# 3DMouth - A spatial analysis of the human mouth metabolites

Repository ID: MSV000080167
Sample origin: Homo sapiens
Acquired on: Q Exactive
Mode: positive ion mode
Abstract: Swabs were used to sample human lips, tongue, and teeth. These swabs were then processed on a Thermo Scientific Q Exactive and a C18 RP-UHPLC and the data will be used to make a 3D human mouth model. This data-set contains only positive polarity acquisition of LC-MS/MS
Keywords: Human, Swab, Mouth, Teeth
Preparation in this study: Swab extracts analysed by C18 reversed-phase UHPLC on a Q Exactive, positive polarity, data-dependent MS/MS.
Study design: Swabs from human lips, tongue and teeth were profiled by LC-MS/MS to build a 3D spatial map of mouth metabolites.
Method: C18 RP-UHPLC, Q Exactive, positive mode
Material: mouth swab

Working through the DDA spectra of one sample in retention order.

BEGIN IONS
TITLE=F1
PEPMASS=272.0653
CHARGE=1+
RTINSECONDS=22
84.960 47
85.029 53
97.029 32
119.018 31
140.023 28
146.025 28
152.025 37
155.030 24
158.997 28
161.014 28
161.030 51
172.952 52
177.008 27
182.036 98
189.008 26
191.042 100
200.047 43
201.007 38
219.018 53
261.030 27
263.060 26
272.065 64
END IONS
Composition C11H11N3NaO4+; not identified further. This ion alone may not settle the call. Confidence 0.92.
Peak assignments: 85.029 C4H5O2+; 97.029 C5H5O2+; 191.042 C7H8N2NaO3+ (loss of C4H3NO); 200.047 C10H6N3O2+ (loss of CH5NaO2); 272.065 C11H11N3NaO4+ (precursor)

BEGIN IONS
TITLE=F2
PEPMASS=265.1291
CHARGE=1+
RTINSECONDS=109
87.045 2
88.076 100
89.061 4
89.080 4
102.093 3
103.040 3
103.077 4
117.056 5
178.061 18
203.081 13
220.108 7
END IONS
Likely formula C12H16N4O3 ([M+H]+, ion C12H17N4O3+). Confidence 0.87.
Possible structures for C12H16N4O3 [M+H]+ (probability): NC(=O)Nc1cccc(NC(=O)N2CCOCC2)c1 (in silico), p=0.10; NC(=O)Nc1ccc(NC(=O)N2CCOCC2)cc1 (in silico), p=0.03; not listed, p=0.87
Peak assignments: 88.076 C4H10NO+; 103.077 C5H11O2+; 117.056 C5H9O3+; 178.061 C8H8N3O2+ (loss of C4H9NO); 203.081 C11H11N2O2+ (loss of CH6N2O); 220.108 C11H14N3O2+ (loss of CH3NO)

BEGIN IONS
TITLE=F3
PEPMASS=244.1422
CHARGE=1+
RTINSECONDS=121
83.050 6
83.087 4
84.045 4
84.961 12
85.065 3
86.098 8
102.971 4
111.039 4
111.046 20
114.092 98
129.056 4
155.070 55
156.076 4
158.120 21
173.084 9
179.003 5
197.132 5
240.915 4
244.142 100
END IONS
Likely formula C12H19N3O ([M+Na]+, ion C12H19N3NaO+). This ion alone may not settle the call. Confidence 0.90.
Peak assignments: 83.050 C5H7O+; 83.087 C6H11+; 84.045 C4H6NO+; 86.098 C5H12N+; 114.092 C6H12NO+; 244.142 C12H19N3NaO+ (precursor)

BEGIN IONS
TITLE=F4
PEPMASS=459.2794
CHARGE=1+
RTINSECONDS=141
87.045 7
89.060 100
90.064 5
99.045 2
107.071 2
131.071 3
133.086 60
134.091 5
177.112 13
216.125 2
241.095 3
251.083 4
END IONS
C20H42O11, seen as [M+H]+; assigned to decaethylene glycol, OCCOCCOCCOCCOCCOCCOCCOCCOCCOCCO. Class: Organooxygen compounds. Confidence 0.90.
Possible structures for C20H42O11 [M+H]+ (probability): decaethylene glycol, OCCOCCOCCOCCOCCOCCOCCOCCOCCOCCO, p=0.90; not listed, p=0.10
Peak assignments: 87.045 C4H7O2+; 89.060 C4H9O2+; 177.112 C8H17O4+

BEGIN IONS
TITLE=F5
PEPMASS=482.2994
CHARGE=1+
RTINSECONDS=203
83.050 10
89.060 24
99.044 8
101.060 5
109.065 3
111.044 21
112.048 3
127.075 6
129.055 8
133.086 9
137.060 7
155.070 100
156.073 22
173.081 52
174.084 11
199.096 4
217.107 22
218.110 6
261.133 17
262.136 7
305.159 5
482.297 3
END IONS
Composition C22H44NO10+; not identified further. Confidence 0.94.
Peak assignments: 83.050 C5H7O+; 89.060 C4H9O2+; 99.044 C5H7O2+; 101.060 C5H9O2+; 111.044 C6H7O2+; 127.075 C7H11O2+; 129.055 C6H9O3+; 137.060 C8H9O2+; 217.107 C10H17O5+; 261.133 C12H21O6+; 305.159 C14H25O7+; 482.297 C22H44NO10+ (precursor)

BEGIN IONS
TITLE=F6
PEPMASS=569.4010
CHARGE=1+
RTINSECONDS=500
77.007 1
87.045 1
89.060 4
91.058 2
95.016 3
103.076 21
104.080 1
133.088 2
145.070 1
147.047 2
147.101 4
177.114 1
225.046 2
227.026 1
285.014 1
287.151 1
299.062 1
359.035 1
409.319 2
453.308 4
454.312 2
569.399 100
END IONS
Likely formula C30H58O8 ([M+Na]+, ion C30H58NaO8+). This ion alone may not settle the call. Confidence 0.91.
Peak assignments: 87.045 C4H7O2+; 103.076 C5H11O2+; 147.101 C7H15O3+; 287.151 C14H23O6+; 409.319 C21H45O7+; 569.399 C30H58NaO8+ (precursor)
